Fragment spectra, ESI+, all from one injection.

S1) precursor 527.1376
82.9161 5
185.0416 13 C6H10NaO5+
203.0524 24 C6H12NaO6+
213.8961 6
217.8169 5
279.9182 4
335.2630 8
335.2990 13
335.3369 5
347.0947 100 C12H20NaO10+ loss of C9H8O4
499.7544 5
527.1365 71 C21H28NaO14+ precursor
ID: The ion is C21H28NaO14+. Retention time: 3.3 min.
Chance of each structure for C21H28O14 [M+Na]+: O=C(C=Cc1ccc(O)c(O)c1)OCC1OC(OC2C(O)OC(CO)C(O)C2O)C(O)C(O)C1O 0.09 | O=C(C=Cc1ccc(O)c(O)c1)OC1OC(COC2OC(CO)C(O)C(O)C2O)C(O)C(O)C1O 0.05 | not listed 0.86

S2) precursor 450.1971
69.0341 17 C4H5O+
85.0287 21 C4H5O2+
87.0446 28 C4H7O2+
97.0289 29 C5H5O2+
107.0519 3
115.0392 100 C5H7O3+
121.0650 23 C8H9O+
127.0388 9 C6H7O3+
133.0496 98 C5H9O4+
145.0500 22 C6H9O4+
145.0650 31 C10H9O+
150.0762 19 C5H12NO4+
163.0609 6 C6H11O5+
163.0751 15 C10H11O2+
175.0752 9 C11H11O2+
183.8755 3
187.0758 13 C12H11O2+
205.0853 10 C12H13O3+
217.0855 19 C13H13O3+
219.9591 3
229.0868 5 C14H13O3+
235.0960 9 C13H15O4+
247.0964 6 C14H15O4+
259.0819 5 C11H15O7+ loss of C8H17NO4
265.1059 7
287.0551 4
288.0584 10
295.1014 3
ID: osmanthuside H, OCC1(O)COC(OCC2OC(OCCc3ccc(O)cc3)C(O)C(O)C2O)C1O or a close isomer (C19H28O11, [M+NH4]+). Retention time: 3.3 min.

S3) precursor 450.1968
69.0341 16 C4H5O+
85.0289 21 C4H5O2+
87.0446 31 C4H7O2+
97.0288 28 C5H5O2+
115.0391 90 C5H7O3+
121.0648 27 C8H9O+
127.0392 8 C6H7O3+
133.0495 100 C5H9O4+
145.0495 21 C6H9O4+
145.0647 22 C10H9O+
150.0761 21 C5H12NO4+
163.0612 4
163.0754 13 C10H11O2+
175.0750 7 C11H11O2+
187.0754 15 C12H11O2+
205.0861 12 C12H13O3+
217.0858 19 C13H13O3+
229.0858 6 C14H13O3+
235.0967 8 C13H15O4+
241.0697 3
247.0958 5 C14H15O4+
259.0815 4 C11H15O7+ loss of C8H17NO4
265.1066 8
287.0542 8
288.0577 13 C7H14NO11+ loss of C12H18
295.1028 3
335.2581 4
335.3006 5
ID: The ion is C19H32NO11+. Retention time: 3.4 min.

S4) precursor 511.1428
63.8879 3
65.0177 2
78.9310 3
82.9036 3
185.0417 4 C6H10NaO5+
211.7592 4
248.0750 4
284.0854 9
293.0905 13
310.2508 3
317.0840 5 C11H18NaO9+ loss of C10H10O4
335.2385 8
335.2798 9
347.0948 50 C12H20NaO10+ loss of C9H8O3
349.0899 26 C15H18NaO8+ loss of C6H10O5
393.1487 4
511.1407 100 C21H28NaO13+ precursor
ID: The ion is C21H28NaO13+. Retention time: 3.5 min.

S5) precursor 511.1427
70.8955 2
86.0856 2
112.1516 2
185.0423 6 C6H10NaO5+
248.0738 5
262.8174 2
284.0857 3
293.0894 8
317.0834 4 C11H18NaO9+ loss of C10H10O4
335.2191 5
335.2608 9
347.0947 83 C12H20NaO10+ loss of C9H8O3
349.0886 13 C15H18NaO8+ loss of C6H10O5
393.1424 3
511.1414 100 C21H28NaO13+ precursor
ID: Ion C21H28NaO13+, likely [M+Na]+ of C21H28O13; structure open. Retention time: 3.5 min.

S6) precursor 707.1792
182.9054 2
185.0419 22 C6H10NaO5+
203.0313 43 C9H8NaO4+
335.2161 3
335.2587 10
365.0842 100 C15H18NaO9+
ID: The ion is C30H36NaO18+. Retention time: 3.5 min.

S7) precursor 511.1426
63.0643 2
68.0909 2
185.0418 7 C6H10NaO5+
235.7471 2
317.0850 3
318.1028 2
335.2225 4
335.2647 6
347.0945 95 C12H20NaO10+ loss of C9H8O3
349.0892 13 C15H18NaO8+ loss of C6H10O5
511.1413 100 C21H28NaO13+ precursor
ID: Ion C21H28NaO13+, likely [M+Na]+ of C21H28O13; structure open. Retention time: 3.5 min.

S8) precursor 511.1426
82.9104 2
137.8991 1
185.0416 9 C6H10NaO5+
259.0776 2
317.0844 2
335.2142 2
335.2521 4
343.3449 1
347.0946 66 C12H20NaO10+ loss of C9H8O3
349.0896 14 C15H18NaO8+ loss of C6H10O5
511.1417 100 C21H28NaO13+ precursor
ID: Ion C21H28NaO13+, likely [M+Na]+ of C21H28O13; structure open. Retention time: 3.5 min.

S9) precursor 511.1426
95.0586 1
100.1027 1
126.1431 1
185.0418 10 C6H10NaO5+
203.0512 1
242.2253 1
259.0783 3 C9H16NaO7+
335.2386 3
335.2794 2
347.0946 58 C12H20NaO10+ loss of C9H8O3
349.0887 14 C15H18NaO8+ loss of C6H10O5
432.0570 1
436.8286 1
511.1418 100 C21H28NaO13+ precursor
ID: Ion C21H28NaO13+, likely [M+Na]+ of C21H28O13; structure open. Retention time: 3.5 min.

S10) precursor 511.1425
185.0418 10 C6H10NaO5+
259.0800 2
335.2525 6
347.0946 59 C12H20NaO10+ loss of C9H8O3
349.0887 16 C15H18NaO8+ loss of C6H10O5
511.1413 100 C21H28NaO13+ precursor
ID: Ion C21H28NaO13+, likely [M+Na]+ of C21H28O13; structure open. Retention time: 3.5 min.

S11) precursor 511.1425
51.9046 1
83.1114 1
185.0421 7 C6H10NaO5+
187.0361 2 C9H8NaO3+
270.8509 1
279.2429 1
294.2226 1
296.3018 1
303.1519 1
315.9197 1
335.2289 4
335.2704 3
347.0946 50 C12H20NaO10+ loss of C9H8O3
349.0893 12 C15H18NaO8+ loss of C6H10O5
511.1414 100 C21H28NaO13+ precursor
ID: Ion C21H28NaO13+, likely [M+Na]+ of C21H28O13; structure open. Retention time: 3.5 min.

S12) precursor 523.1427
67.0716 4
82.8992 5
115.8480 4
169.0259 7 C9H6NaO2+
197.0414 4 C7H10NaO5+
208.0334 4 C8H9NaO5+•
215.0528 6 C7H12NaO6+
313.0898 4 C12H18NaO8+
335.2338 7
335.2736 11
335.3493 5
351.0824 4
359.0972 9 C15H19O10+ loss of C7H9NaO3
361.0888 37 C16H18NaO8+ loss of C6H10O5
477.1351 17 C21H26NaO11+ loss of CH2O2
505.1288 12
506.5636 4
523.1425 100 C22H28NaO13+ precursor
ID: The ion is C22H28NaO13+. Retention time: 3.6 min.

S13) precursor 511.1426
115.0660 1
135.9494 1
140.0700 1
185.0418 15 C6H10NaO5+
187.0370 2
202.0428 1
209.2535 1
263.7124 1
301.0004 1
347.0946 66 C12H20NaO10+ loss of C9H8O3
349.0885 13 C15H18NaO8+ loss of C6H10O5
511.1411 100 C21H28NaO13+ precursor
ID: Ion C21H28NaO13+, likely [M+Na]+ of C21H28O13; structure open. Retention time: 3.6 min.

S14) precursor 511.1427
105.9194 1
147.0155 1
185.0418 14 C6H10NaO5+
187.0359 5 C9H8NaO3+
259.0782 2
308.3726 1
347.0947 91 C12H20NaO10+ loss of C9H8O3
349.0892 12 C15H18NaO8+ loss of C6H10O5
488.0284 1
511.1408 100 C21H28NaO13+ precursor
ID: Ion C21H28NaO13+, likely [M+Na]+ of C21H28O13; structure open. Retention time: 3.6 min.

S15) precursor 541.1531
66.9161 3
72.0476 3
90.8611 3
167.0314 4 C6H8NaO4+
270.9659 4
325.0296 3
335.2042 3
335.2407 9
335.2786 5
342.3025 3
347.0948 46 C12H20NaO10+ loss of C10H10O4
361.0892 6 C16H18NaO8+ loss of C6H12O6
379.0992 41 C16H20NaO9+ loss of C6H10O5
541.1522 100 C22H30NaO14+ precursor
ID: Ion C22H30NaO14+, likely [M+Na]+ of C22H30O14; structure open. Retention time: 3.6 min.
Chance of each structure for C22H30O14 [M+Na]+: 6'-O-beta-D-Glucosylgentiopicroside, C=CC1C2=CCOC(=O)C2=COC1OC1OC(COC2OC(CO)C(O)C(O)C2O)C(O)C(O)C1O 0.06 | COc1cc(C=CC(=O)O)ccc1OC1OC(CO)C(OC2OC(CO)C(O)C(O)C2O)C(O)C1O 0.04 | COc1cc(C=CC(=O)O)ccc1OC1OC(COC2OC(CO)C(O)C(O)C2O)C(O)C(O)C1O (in silico) 0.03 | not listed 0.87

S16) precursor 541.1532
114.9785 1
136.8770 1
167.0319 2 C6H8NaO4+
169.2086 1
185.0424 3 C6H10NaO5+
203.0523 2 C6H12NaO6+
347.0946 44 C12H20NaO10+ loss of C10H10O4
361.0899 8 C16H18NaO8+ loss of C6H12O6
379.0997 47 C16H20NaO9+ loss of C6H10O5
462.8574 2
541.1526 100 C22H30NaO14+ precursor
ID: Ion C22H30NaO14+, likely [M+Na]+ of C22H30O14; structure open. Retention time: 3.6 min.
Chance of each structure for C22H30O14 [M+Na]+: 6'-O-beta-D-Glucosylgentiopicroside, C=CC1C2=CCOC(=O)C2=COC1OC1OC(COC2OC(CO)C(O)C(O)C2O)C(O)C(O)C1O 0.06 | COc1cc(C=CC(=O)O)ccc1OC1OC(CO)C(OC2OC(CO)C(O)C(O)C2O)C(O)C1O 0.04 | COc1cc(C=CC(=O)O)ccc1OC1OC(COC2OC(CO)C(O)C(O)C2O)C(O)C(O)C1O (in silico) 0.03 | not listed 0.87

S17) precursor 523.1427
62.0403 5
147.0441 8 C9H7O2+
169.0261 6 C9H6NaO2+
185.0424 10 C6H10NaO5+
185.1654 6
213.1581 5
215.0517 8 C7H12NaO6+
270.7935 6
342.4075 6
361.0889 84 C16H18NaO8+ loss of C6H10O5
444.1813 5
454.0483 6
477.1369 17 C21H26NaO11+ loss of CH2O2
523.1419 100 C22H28NaO13+ precursor
ID: The ion is C22H28NaO13+. Retention time: 3.6 min.
Chance of each structure for C22H28O13 [M+Na]+: OCC1OC(Oc2cc(O)c(OC3OC(CO)C(O)C(O)C3O)c3ccccc23)C(O)C(O)C1O 0.16 | OCC1OC(Oc2ccc(OC3OC(CO)C(O)C(O)C3O)c3c(O)cccc23)C(O)C(O)C1O 0.04 | OCC1OC(Oc2ccc(O)c3c(OC4OC(CO)C(O)C(O)C4O)cccc23)C(O)C(O)C1O 0.04 | not listed 0.76

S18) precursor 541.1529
104.9145 1
146.1855 1
167.0316 2 C6H8NaO4+
185.0420 2 C6H10NaO5+
203.0519 3 C6H12NaO6+
259.0777 1
336.7777 1
347.0946 48 C12H20NaO10+ loss of C10H10O4
361.0887 10 C16H18NaO8+ loss of C6H12O6
379.0614 1
379.0993 36 C16H20NaO9+ loss of C6H10O5
541.1525 100 C22H30NaO14+ precursor
ID: Ion C22H30NaO14+, likely [M+Na]+ of C22H30O14; structure open. Retention time: 3.6 min.
Chance of each structure for C22H30O14 [M+Na]+: 6'-O-beta-D-Glucosylgentiopicroside, C=CC1C2=CCOC(=O)C2=COC1OC1OC(COC2OC(CO)C(O)C(O)C2O)C(O)C(O)C1O 0.06 | COc1cc(C=CC(=O)O)ccc1OC1OC(CO)C(OC2OC(CO)C(O)C(O)C2O)C(O)C1O 0.04 | COc1cc(C=CC(=O)O)ccc1OC1OC(COC2OC(CO)C(O)C(O)C2O)C(O)C(O)C1O (in silico) 0.03 | not listed 0.87

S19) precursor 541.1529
147.0439 1
167.0306 1
185.0418 10 C6H10NaO5+
203.0532 1
217.0479 1
259.0791 2
347.0946 59 C12H20NaO10+ loss of C10H10O4
361.0902 2
379.0994 20 C16H20NaO9+ loss of C6H10O5
497.1652 1
541.1525 100 C22H30NaO14+ precursor
ID: Ion C22H30NaO14+, likely [M+Na]+ of C22H30O14; structure open. Retention time: 3.6 min.
Chance of each structure for C22H30O14 [M+Na]+: 6'-O-beta-D-Glucosylgentiopicroside, C=CC1C2=CCOC(=O)C2=COC1OC1OC(COC2OC(CO)C(O)C(O)C2O)C(O)C(O)C1O 0.06 | COc1cc(C=CC(=O)O)ccc1OC1OC(CO)C(OC2OC(CO)C(O)C(O)C2O)C(O)C1O 0.04 | COc1cc(C=CC(=O)O)ccc1OC1OC(COC2OC(CO)C(O)C(O)C2O)C(O)C(O)C1O (in silico) 0.03 | not listed 0.87

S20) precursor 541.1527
64.8904 1
87.1007 1
185.0420 11 C6H10NaO5+
217.0471 2
259.0785 3 C9H16NaO7+
347.0946 55 C12H20NaO10+ loss of C10H10O4
379.0992 14 C16H20NaO9+ loss of C6H10O5
416.1929 1
541.1524 100 C22H30NaO14+ precursor
ID: Ion C22H30NaO14+, likely [M+Na]+ of C22H30O14; structure open. Retention time: 3.6 min.
Chance of each structure for C22H30O14 [M+Na]+: 6'-O-beta-D-Glucosylgentiopicroside, C=CC1C2=CCOC(=O)C2=COC1OC1OC(COC2OC(CO)C(O)C(O)C2O)C(O)C(O)C1O 0.06 | COc1cc(C=CC(=O)O)ccc1OC1OC(CO)C(OC2OC(CO)C(O)C(O)C2O)C(O)C1O 0.04 | COc1cc(C=CC(=O)O)ccc1OC1OC(COC2OC(CO)C(O)C(O)C2O)C(O)C(O)C1O (in silico) 0.03 | not listed 0.87

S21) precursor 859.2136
71.0498 17 C4H7O+
85.0289 44 C4H5O2+
97.0288 10 C5H5O2+
100.9127 5
127.0389 24 C6H7O3+
129.0544 9 C6H9O3+
145.0495 37 C6H9O4+
231.0494 24 C9H11O7+
249.0605 14 C9H13O8+
303.0497 100 C15H11O7+
465.1027 30 C21H21O12+
503.0931 6
542.0905 5
ID: Ion C36H43O24+, likely [M+H]+ of C36H42O24; structure open. Retention time: 3.7 min.
Chance of each structure for C36H42O24 [M+H]+: CC1OC(OCC2OC(Oc3c(-c4ccc(O)c(O)c4)oc4cc(O)cc(O)c4c3=O)C(OC3OC(COC(=O)CC(=O)O)C(O)C(O)C3O)C(O)C2O)C(O)C(O)C1O (in silico) 0.06 | CC1OC(OC2C(Oc3c(-c4ccc(O)c(O)c4)oc4cc(O)cc(O)c4c3=O)OC(COC3OC(COC(=O)CC(=O)O)C(O)C(O)C3O)C(O)C2O)C(O)C(O)C1O (in silico) 0.04 | not listed 0.90

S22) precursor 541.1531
65.0750 1
185.0422 17 C6H10NaO5+
217.0468 4 C10H10NaO4+
259.0773 3
325.7487 1
347.0946 100 C12H20NaO10+ loss of C10H10O4
349.1816 1
379.0993 14 C16H20NaO9+ loss of C6H10O5
509.4065 1
541.1522 93 C22H30NaO14+ precursor
ID: Ion C22H30NaO14+, likely [M+Na]+ of C22H30O14; structure open. Retention time: 3.7 min.
Chance of each structure for C22H30O14 [M+Na]+: 6'-O-beta-D-Glucosylgentiopicroside, C=CC1C2=CCOC(=O)C2=COC1OC1OC(COC2OC(CO)C(O)C(O)C2O)C(O)C(O)C1O 0.06 | COc1cc(C=CC(=O)O)ccc1OC1OC(CO)C(OC2OC(CO)C(O)C(O)C2O)C(O)C1O 0.04 | COc1cc(C=CC(=O)O)ccc1OC1OC(COC2OC(CO)C(O)C(O)C2O)C(O)C(O)C1O (in silico) 0.03 | not listed 0.87

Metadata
Source: Rumex scutatus
Acquired on: Orbitrap Fusion
Material: leaf
Setting: botanical garden, adult live plants
Title: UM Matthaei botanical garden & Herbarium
